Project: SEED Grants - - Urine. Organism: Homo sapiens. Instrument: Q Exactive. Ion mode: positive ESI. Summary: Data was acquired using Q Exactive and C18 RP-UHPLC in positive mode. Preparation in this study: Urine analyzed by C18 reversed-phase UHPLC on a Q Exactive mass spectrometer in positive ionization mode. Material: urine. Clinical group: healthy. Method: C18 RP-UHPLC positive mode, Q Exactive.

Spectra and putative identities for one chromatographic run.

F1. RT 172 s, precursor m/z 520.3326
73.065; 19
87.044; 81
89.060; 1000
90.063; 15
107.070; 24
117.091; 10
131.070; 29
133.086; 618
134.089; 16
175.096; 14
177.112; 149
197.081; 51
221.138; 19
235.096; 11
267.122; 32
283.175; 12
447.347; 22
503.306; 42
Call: Neutral formula C22H46O12 ([M+NH4]+); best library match undecaethylene glycol, SMILES OCCOCCOCCOCCOCCOCCOCCOCCOCCOCCOCCO.
Fragment ions: 73.065 C4H9O+; 87.044 C4H7O2+; 89.060 C4H9O2+ (*CCOCCO); 131.070 C6H11O3+; 133.086 C6H13O3+ (*CCOCCOCCO); 175.096 C8H15O4+; 177.112 C8H17O4+ (*CCOCCOCCOCCO); 221.138 C10H21O5+ (*CCOCCOCCOCCOCCO); 503.306 C22H47O12+ (loss of NH3)

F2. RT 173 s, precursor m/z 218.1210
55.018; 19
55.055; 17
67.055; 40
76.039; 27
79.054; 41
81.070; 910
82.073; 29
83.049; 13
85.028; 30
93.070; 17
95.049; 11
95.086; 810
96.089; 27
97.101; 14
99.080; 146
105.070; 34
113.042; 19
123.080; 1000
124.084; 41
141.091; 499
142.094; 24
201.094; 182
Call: Ion formula probably C10H20NO2S+.
Fragment ions: 79.054 C6H7+; 81.070 C6H9+; 95.086 C7H11+; 99.080 C6H11O+; 123.080 C8H11O+ (loss of C2H9NOS); 141.091 C8H13O2+ (loss of C2H7NS); 201.094 C10H17O2S+ (loss of NH3)

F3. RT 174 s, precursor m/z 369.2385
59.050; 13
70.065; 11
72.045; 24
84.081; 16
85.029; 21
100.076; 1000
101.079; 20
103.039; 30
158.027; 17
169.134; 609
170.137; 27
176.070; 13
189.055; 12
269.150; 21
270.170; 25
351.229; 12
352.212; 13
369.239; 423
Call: Ion formula probably C19H33N2O5+.
Fragment ions: 100.076 C5H10NO+; 169.134 C9H17N2O+; 369.239 precursor

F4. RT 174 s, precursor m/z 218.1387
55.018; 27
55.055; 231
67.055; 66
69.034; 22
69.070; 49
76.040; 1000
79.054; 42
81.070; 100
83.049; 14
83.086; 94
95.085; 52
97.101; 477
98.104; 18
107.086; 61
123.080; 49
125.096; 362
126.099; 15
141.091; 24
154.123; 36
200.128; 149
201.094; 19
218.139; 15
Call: Ion formula C10H20NO4+; adduct and structure open.
Fragment ions: 55.055 C4H7+; 67.055 C5H7+; 69.070 C5H9+; 76.040 C2H6NO2+; 79.054 C6H7+; 81.070 C6H9+; 83.086 C6H11+; 95.085 C7H11+; 97.101 C7H13+; 107.086 C8H11+; 123.080 C8H11O+ (loss of C2H9NO3); 125.096 C8H13O+ (loss of C2H7NO3); 200.128 C10H18NO3+ (loss of H2O); 218.139 precursor

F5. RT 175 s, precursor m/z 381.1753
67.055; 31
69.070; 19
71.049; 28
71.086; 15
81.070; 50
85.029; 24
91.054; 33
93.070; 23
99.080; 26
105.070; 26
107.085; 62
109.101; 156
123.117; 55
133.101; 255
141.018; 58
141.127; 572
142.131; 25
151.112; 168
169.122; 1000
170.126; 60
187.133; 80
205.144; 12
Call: Likely formula C16H28O10 ([M+H]+, ion C16H29O10+).
Fragment ions: 81.070 C6H9+; 107.085 C8H11+; 109.101 C8H13+; 123.117 C9H15+; 133.101 C10H13+; 141.018 C6H5O4+; 141.127 C9H17O+; 151.112 C10H15O+; 169.122 C10H17O2+; 187.133 C10H19O3+

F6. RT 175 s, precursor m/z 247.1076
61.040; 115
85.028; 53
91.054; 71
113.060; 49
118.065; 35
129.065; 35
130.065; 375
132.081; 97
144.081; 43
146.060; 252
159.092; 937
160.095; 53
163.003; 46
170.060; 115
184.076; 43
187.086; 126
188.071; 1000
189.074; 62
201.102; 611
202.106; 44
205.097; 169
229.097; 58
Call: N-Acetyltryptophan, C13H14N2O3, [M+H]+, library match (level 2). SMILES CC(=O)NC(Cc1c[nH]c2ccccc12)C(=O)O.
Fragment ions: 118.065 C8H8N+ (*c1c[nH]c2ccccc12); 130.065 C9H8N+ indolylmethyl (quinolinium); 132.081 C9H10N+ (*Cc1c[nH]c2ccccc12); 144.081 C10H10N+; 146.060 C9H8NO+; 159.092 C10H11N2+ tryptophan immonium; 170.060 C11H8NO+ (loss of C2H7NO2); 184.076 C12H10NO+ (loss of CH5NO2); 187.086 C11H11N2O+ (loss of C2H4O2); 188.071 C11H10NO2+ (*C(Cc1c[nH]c2ccccc12)C(=O)O); 201.102 C12H13N2O+ (loss of CH2O2); 205.097 C11H13N2O2+ (loss of C2H2O); 229.097 C13H13N2O2+ (loss of H2O)

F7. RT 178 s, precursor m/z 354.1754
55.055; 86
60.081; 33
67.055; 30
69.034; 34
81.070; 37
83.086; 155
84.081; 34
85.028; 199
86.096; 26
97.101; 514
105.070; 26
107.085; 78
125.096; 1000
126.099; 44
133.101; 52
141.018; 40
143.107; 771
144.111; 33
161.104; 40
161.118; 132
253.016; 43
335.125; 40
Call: Likely formula C14H24O9 ([M+NH4]+, ion C14H28NO9+).
Fragment ions: 55.055 C4H7+; 83.086 C6H11+; 85.028 C4H5O2+; 97.101 C7H13+; 107.085 C8H11+; 125.096 C8H13O+; 133.101 C10H13+; 141.018 C6H5O4+; 143.107 C8H15O2+; 161.118 C8H17O3+

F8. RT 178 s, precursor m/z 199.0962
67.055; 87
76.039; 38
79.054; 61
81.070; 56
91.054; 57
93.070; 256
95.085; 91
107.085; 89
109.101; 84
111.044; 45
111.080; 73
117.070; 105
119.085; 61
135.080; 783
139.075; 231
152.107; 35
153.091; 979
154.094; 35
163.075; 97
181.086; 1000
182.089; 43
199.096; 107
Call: Likely formula C10H14O4 ([M+H]+, ion C10H15O4+).
Fragment ions: 67.055 C5H7+; 79.054 C6H7+; 81.070 C6H9+; 91.054 C7H7+; 93.070 C7H9+; 95.085 C7H11+; 107.085 C8H11+ (loss of C2H4O4); 109.101 C8H13+ (loss of C2H2O4); 111.044 C6H7O2+ (loss of C4H8O2); 111.080 C7H11O+ (loss of C3H4O3); 117.070 C9H9+ (loss of CH6O4); 119.085 C9H11+ (loss of CH4O4); 135.080 C9H11O+ (loss of CH2O2 + H2O); 139.075 C8H11O2+ (loss of C2H4O2); 153.091 C9H13O2+ (loss of CH2O2); 163.075 C10H11O2+ (loss of 2 H2O); 181.086 C10H13O3+ (loss of H2O); 199.096 precursor

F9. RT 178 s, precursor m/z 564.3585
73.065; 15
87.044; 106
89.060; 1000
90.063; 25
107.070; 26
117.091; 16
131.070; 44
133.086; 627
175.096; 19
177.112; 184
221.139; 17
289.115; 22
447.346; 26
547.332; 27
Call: Neutral formula C24H50O13 ([M+NH4]+); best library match dodecaethylene glycol, SMILES OCCOCCOCCOCCOCCOCCOCCOCCOCCOCCOCCOCCO.
Fragment ions: 73.065 C4H9O+; 87.044 C4H7O2+; 89.060 C4H9O2+ (*CCOCCO); 117.091 C6H13O2+; 131.070 C6H11O3+; 133.086 C6H13O3+ (*CCOCCOCCO); 175.096 C8H15O4+; 177.112 C8H17O4+ (*CCOCCOCCOCCO); 221.139 C10H21O5+ (*CCOCCOCCOCCOCCO); 547.332 C24H51O13+ (loss of NH3)

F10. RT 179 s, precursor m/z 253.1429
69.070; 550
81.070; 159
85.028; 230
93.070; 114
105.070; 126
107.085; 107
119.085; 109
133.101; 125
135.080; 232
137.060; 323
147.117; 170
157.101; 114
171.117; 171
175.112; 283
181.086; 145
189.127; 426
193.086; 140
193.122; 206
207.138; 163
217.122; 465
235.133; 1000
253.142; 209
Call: Likely formula C14H20O4 ([M+H]+, ion C14H21O4+).
Fragment ions: 69.070 C5H9+; 81.070 C6H9+; 85.028 C4H5O2+; 93.070 C7H9+; 105.070 C8H9+; 107.085 C8H11+; 119.085 C9H11+; 133.101 C10H13+; 135.080 C9H11O+; 137.060 C8H9O2+; 147.117 C11H15+; 157.101 C12H13+ (loss of C2H8O4); 171.117 C13H15+ (loss of CH6O4); 175.112 C12H15O+ (loss of C2H6O3); 181.086 C10H13O3+ (loss of C4H8O); 189.127 C13H17O+ (loss of CH2O2 + H2O); 193.086 C11H13O3+ (loss of C3H8O); 193.122 C12H17O2+ (loss of C2H4O2); 207.138 C13H19O2+ (loss of CH2O2); 217.122 C14H17O2+ (loss of 2 H2O); 235.133 C14H19O3+ (loss of H2O); 253.142 precursor
Possible structures for C14H20O4 [M+H]+ (probability): 0.16 4-hydroxy-3,5-dimethyl-5-[(E)-3-oxooct-6-enyl]furan-2-one, CC=CCCC(=O)CCC1(C)OC(=O)C(C)=C1O; 0.04 C=CCC1C(=O)C=C2OC(C(C)C)CC2(O)C1O (in silico); 0.04 CC(C)=CCC=C1CCC(C(=O)O)C(C(=O)O)C1; 0.76 not listed

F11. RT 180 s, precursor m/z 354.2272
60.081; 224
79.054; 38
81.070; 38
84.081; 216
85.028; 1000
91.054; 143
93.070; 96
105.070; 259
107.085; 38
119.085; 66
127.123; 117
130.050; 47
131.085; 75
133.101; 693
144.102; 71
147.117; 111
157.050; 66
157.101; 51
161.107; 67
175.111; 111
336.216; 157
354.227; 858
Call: acylcarnitine; CAR 12:3;O; C19H31NO5; [M+H]+.
Fragment ions: 60.081 C3H10N+; 84.081 C5H10N+; 85.028 C4H5O2+; 91.054 C7H7+; 93.070 C7H9+; 105.070 C8H9+; 119.085 C9H11+; 130.050 C5H8NO3+; 131.085 C10H11+; 133.101 C10H13+; 144.102 C7H14NO2+; 147.117 C11H15+; 157.050 C7H9O4+; 157.101 C12H13+; 175.111 C12H15O+; 336.216 C19H30NO4+ (loss of H2O); 354.227 precursor

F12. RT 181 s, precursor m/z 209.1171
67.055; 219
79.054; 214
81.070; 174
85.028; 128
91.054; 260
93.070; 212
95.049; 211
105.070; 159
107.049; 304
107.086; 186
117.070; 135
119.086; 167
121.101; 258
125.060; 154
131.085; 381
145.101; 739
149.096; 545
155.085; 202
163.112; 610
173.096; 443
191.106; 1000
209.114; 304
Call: Ion formula C12H17O3+; adduct and structure open.
Fragment ions: 67.055 C5H7+; 79.054 C6H7+; 81.070 C6H9+; 85.028 C4H5O2+; 91.054 C7H7+; 93.070 C7H9+; 95.049 C6H7O+; 105.070 C8H9+; 107.049 C7H7O+; 107.086 C8H11+; 117.070 C9H9+ (loss of C3H8O3); 119.086 C9H11+ (loss of C3H6O3); 121.101 C9H13+ (loss of C3H4O3); 125.060 C7H9O2+ (loss of C5H8O); 131.085 C10H11+ (loss of C2H6O3); 145.101 C11H13+ (loss of CH2O2 + H2O); 149.096 C10H13O+ (loss of C2H4O2); 155.085 C12H11+ (loss of 3 H2O); 163.112 C11H15O+ (loss of CH2O2); 173.096 C12H13O+ (loss of 2 H2O); 191.106 C12H15O2+ (loss of H2O)

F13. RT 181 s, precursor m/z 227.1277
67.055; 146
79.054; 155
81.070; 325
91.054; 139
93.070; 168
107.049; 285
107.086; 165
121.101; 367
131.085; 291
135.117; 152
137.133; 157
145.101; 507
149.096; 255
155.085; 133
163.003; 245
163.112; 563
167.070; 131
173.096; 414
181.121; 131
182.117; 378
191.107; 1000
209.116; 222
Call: Ion formula C12H19O4+; adduct and structure open. Possibly formed in the source.
Fragment ions: 67.055 C5H7+; 79.054 C6H7+; 81.070 C6H9+; 91.054 C7H7+; 93.070 C7H9+; 107.049 C7H7O+; 107.086 C8H11+; 121.101 C9H13+; 131.085 C10H11+ (loss of C2H8O4); 135.117 C10H15+ (loss of C2H4O4); 137.133 C10H17+ (loss of C2H2O4); 145.101 C11H13+ (loss of CH6O4); 149.096 C10H13O+ (loss of C2H6O3); 155.085 C12H11+ (loss of H8O4); 163.112 C11H15O+ (loss of CH2O2 + H2O); 167.070 C9H11O3+ (loss of C3H8O); 173.096 C12H13O+ (loss of 3 H2O); 181.121 C11H17O2+ (loss of CH2O2); 191.107 C12H15O2+ (loss of 2 H2O); 209.116 C12H17O3+ (loss of H2O)

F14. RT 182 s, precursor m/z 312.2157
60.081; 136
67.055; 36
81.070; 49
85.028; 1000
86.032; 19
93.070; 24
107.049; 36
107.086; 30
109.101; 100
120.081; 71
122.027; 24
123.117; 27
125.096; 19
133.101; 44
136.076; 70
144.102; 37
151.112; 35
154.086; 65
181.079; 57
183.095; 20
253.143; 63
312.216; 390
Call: acylcarnitine; CAR 10:2; C17H29NO4; [M+H]+.
Fragment ions: 60.081 C3H10N+; 81.070 C6H9+; 85.028 C4H5O2+; 109.101 C8H13+; 120.081 C8H10N+; 133.101 C10H13+; 136.076 C8H10NO+; 154.086 C8H12NO2+; 253.143 C14H21O4+ (loss of C3H9N); 312.216 precursor

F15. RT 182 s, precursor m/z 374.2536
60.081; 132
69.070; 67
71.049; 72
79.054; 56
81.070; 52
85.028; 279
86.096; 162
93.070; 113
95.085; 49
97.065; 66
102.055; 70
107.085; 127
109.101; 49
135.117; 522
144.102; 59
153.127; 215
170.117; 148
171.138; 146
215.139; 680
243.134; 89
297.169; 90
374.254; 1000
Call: acylcarnitine; CAR 12:1;O2; C19H35NO6; [M+H]+.
Fragment ions: 60.081 C3H10N+; 69.070 C5H9+; 71.049 C4H7O+; 79.054 C6H7+; 81.070 C6H9+; 85.028 C4H5O2+; 86.096 C5H12N+; 93.070 C7H9+; 95.085 C7H11+; 97.065 C6H9O+; 102.055 C4H8NO2+; 107.085 C8H11+; 109.101 C8H13+; 135.117 C10H15+; 144.102 C7H14NO2+; 153.127 C10H17O+; 170.117 C9H16NO2+; 171.138 C10H19O2+; 297.169 C16H25O5+ (loss of C3H11NO); 374.254 precursor

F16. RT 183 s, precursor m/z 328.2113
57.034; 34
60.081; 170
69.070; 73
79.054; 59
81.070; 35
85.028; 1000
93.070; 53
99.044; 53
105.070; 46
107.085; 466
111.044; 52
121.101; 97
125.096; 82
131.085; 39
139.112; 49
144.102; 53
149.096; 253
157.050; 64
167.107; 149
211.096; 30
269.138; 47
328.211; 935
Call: Fragments are those of a acylcarnitine. Mass fits CAR 10:2;O, C17H29NO5, as [M+H]+.
Fragment ions: 60.081 C3H10N+; 69.070 C5H9+; 79.054 C6H7+; 85.028 C4H5O2+; 93.070 C7H9+; 99.044 C5H7O2+; 105.070 C8H9+; 107.085 C8H11+; 111.044 C6H7O2+; 121.101 C9H13+; 125.096 C8H13O+; 139.112 C9H15O+; 144.102 C7H14NO2+; 149.096 C10H13O+; 157.050 C7H9O4+; 167.107 C10H15O2+; 269.138 C14H21O5+ (loss of C3H9N); 328.211 precursor

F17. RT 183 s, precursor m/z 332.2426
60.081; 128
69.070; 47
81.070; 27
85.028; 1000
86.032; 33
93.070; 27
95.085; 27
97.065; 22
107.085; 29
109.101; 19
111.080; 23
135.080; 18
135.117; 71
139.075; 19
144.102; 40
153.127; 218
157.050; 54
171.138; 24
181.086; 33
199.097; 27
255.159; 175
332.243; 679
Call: [M+H]+ of CAR 10:0;O, C17H33NO5 (rule-based lipid annotation).
Fragment ions: 60.081 C3H10N+; 69.070 C5H9+; 85.028 C4H5O2+; 135.117 C10H15+; 144.102 C7H14NO2+; 153.127 C10H17O+; 157.050 C7H9O4+; 255.159 C14H23O4+ (loss of C3H11NO); 332.243 precursor

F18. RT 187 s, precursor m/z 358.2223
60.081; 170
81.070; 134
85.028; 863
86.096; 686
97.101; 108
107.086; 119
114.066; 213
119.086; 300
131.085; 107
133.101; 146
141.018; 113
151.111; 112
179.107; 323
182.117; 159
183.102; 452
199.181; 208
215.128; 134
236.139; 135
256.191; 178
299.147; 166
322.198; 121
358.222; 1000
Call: Lipid: CAR 11:2;O2 (C18H31NO6, [M+H]+).
Fragment ions: 60.081 C3H10N+; 81.070 C6H9+; 85.028 C4H5O2+; 86.096 C5H12N+; 97.101 C7H13+; 107.086 C8H11+; 119.086 C9H11+; 131.085 C10H11+; 133.101 C10H13+; 141.018 C6H5O4+; 151.111 C10H15O+; 179.107 C11H15O2+; 182.117 C10H16NO2+; 183.102 C10H15O3+; 215.128 C11H19O4+; 236.139 C14H20O3+•; 256.191 C14H26NO3+; 358.222 precursor

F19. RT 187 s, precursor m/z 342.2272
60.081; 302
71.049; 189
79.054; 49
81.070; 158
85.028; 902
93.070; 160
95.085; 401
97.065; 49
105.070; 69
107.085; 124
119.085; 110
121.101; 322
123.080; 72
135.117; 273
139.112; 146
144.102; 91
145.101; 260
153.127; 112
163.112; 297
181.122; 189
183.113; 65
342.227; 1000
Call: [M+H]+ of CAR 11:2;O, C18H31NO5 (rule-based lipid annotation).
Fragment ions: 60.081 C3H10N+; 71.049 C4H7O+; 79.054 C6H7+; 81.070 C6H9+; 85.028 C4H5O2+; 93.070 C7H9+; 95.085 C7H11+; 97.065 C6H9O+; 105.070 C8H9+; 107.085 C8H11+; 119.085 C9H11+; 121.101 C9H13+; 123.080 C8H11O+; 135.117 C10H15+; 139.112 C9H15O+; 144.102 C7H14NO2+; 145.101 C11H13+; 153.127 C10H17O+; 163.112 C11H15O+; 181.122 C11H17O2+; 342.227 precursor

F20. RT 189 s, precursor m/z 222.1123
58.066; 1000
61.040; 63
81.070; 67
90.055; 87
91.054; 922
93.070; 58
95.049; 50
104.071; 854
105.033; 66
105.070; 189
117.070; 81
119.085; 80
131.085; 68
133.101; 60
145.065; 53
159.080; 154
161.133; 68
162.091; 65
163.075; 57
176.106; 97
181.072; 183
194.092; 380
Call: Likely formula C12H15NO3 ([M+H]+, ion C12H16NO3+).
Fragment ions: 58.066 C3H8N+; 81.070 C6H9+; 90.055 C3H8NO2+; 91.054 C7H7+; 93.070 C7H9+; 95.049 C6H7O+; 104.071 C4H10NO2+; 105.033 C7H5O+; 105.070 C8H9+; 117.070 C9H9+; 119.085 C9H11+; 131.085 C10H11+ (loss of C2H5NO3); 133.101 C10H13+ (loss of C2H3NO3); 145.065 C10H9O+ (loss of C2H7NO2); 159.080 C11H11O+ (loss of CH5NO2); 162.091 C10H12NO+ (loss of C2H4O2); 163.075 C10H11O2+ (loss of C2H5NO); 176.106 C11H14NO+ (loss of CH2O2)

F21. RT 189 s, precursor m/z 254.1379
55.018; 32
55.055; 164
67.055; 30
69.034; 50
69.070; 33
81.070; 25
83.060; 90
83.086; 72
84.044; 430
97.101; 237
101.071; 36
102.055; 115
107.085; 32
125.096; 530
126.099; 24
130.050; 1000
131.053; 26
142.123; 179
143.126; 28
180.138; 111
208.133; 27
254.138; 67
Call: Ion formula C13H20NO4+; adduct and structure open. Likely class: Carboxylic acids and derivatives.
Fragment ions: 55.055 C4H7+; 69.034 C4H5O+; 83.086 C6H11+; 84.044 C4H6NO+; 97.101 C7H13+; 102.055 C4H8NO2+; 125.096 C8H13O+; 130.050 C5H8NO3+; 142.123 C8H16NO+; 180.138 C11H18NO+ (loss of C2H2O3); 254.138 precursor

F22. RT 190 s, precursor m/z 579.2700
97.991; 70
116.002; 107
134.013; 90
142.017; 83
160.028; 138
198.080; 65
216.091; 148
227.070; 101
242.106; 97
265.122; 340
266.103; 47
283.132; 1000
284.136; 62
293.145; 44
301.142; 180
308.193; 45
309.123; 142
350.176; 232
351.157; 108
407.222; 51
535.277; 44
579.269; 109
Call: Not annotated.

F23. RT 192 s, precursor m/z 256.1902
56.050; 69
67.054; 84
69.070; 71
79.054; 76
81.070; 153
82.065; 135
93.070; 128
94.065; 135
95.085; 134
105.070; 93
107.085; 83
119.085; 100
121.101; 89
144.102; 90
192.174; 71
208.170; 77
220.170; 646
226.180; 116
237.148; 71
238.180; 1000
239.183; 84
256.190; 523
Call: Ion formula C14H26NO3+; adduct and structure open.
Fragment ions: 56.050 C3H6N+; 67.054 C5H7+; 69.070 C5H9+; 79.054 C6H7+; 81.070 C6H9+; 82.065 C5H8N+; 93.070 C7H9+; 94.065 C6H8N+; 95.085 C7H11+; 105.070 C8H9+; 107.085 C8H11+; 119.085 C9H11+; 121.101 C9H13+; 144.102 C7H14NO2+; 192.174 C13H22N+ (loss of CH2O2 + H2O); 208.170 C13H22NO+ (loss of CH4O2); 220.170 C14H22NO+ (loss of 2 H2O); 226.180 C13H24NO2+ (loss of CH2O); 238.180 C14H24NO2+ (loss of H2O); 256.190 precursor

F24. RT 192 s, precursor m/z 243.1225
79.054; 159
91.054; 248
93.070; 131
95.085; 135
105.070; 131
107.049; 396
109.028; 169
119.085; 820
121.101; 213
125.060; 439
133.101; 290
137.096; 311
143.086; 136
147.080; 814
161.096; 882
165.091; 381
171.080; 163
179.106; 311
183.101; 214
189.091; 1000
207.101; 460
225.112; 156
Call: Likely formula C12H18O5 ([M+H]+, ion C12H19O5+).
Fragment ions: 79.054 C6H7+; 91.054 C7H7+; 93.070 C7H9+; 95.085 C7H11+; 105.070 C8H9+; 107.049 C7H7O+; 109.028 C6H5O2+; 119.085 C9H11+; 121.101 C9H13+; 125.060 C7H9O2+; 133.101 C10H13+; 137.096 C9H13O+; 143.086 C11H11+; 147.080 C10H11O+ (loss of C2H8O4); 161.096 C11H13O+ (loss of CH6O4); 165.091 C10H13O2+ (loss of C2H6O3); 171.080 C12H11O+ (loss of H8O4); 179.106 C11H15O2+ (loss of CH2O2 + H2O); 183.101 C10H15O3+ (loss of C2H4O2); 189.091 C12H13O2+ (loss of 3 H2O); 207.101 C12H15O3+ (loss of 2 H2O); 225.112 C12H17O4+ (loss of H2O)

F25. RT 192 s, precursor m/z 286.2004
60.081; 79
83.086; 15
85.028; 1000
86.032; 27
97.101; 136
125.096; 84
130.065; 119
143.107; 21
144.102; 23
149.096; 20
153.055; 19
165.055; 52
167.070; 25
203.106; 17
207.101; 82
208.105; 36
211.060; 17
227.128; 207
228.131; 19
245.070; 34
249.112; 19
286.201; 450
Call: acylcarnitine; CAR 8:1; C15H27NO4; [M+H]+.
Fragment ions: 60.081 C3H10N+; 85.028 C4H5O2+; 97.101 C7H13+; 125.096 C8H13O+; 130.065 C9H8N+; 227.128 C12H19O4+ (loss of C3H9N); 286.201 precursor
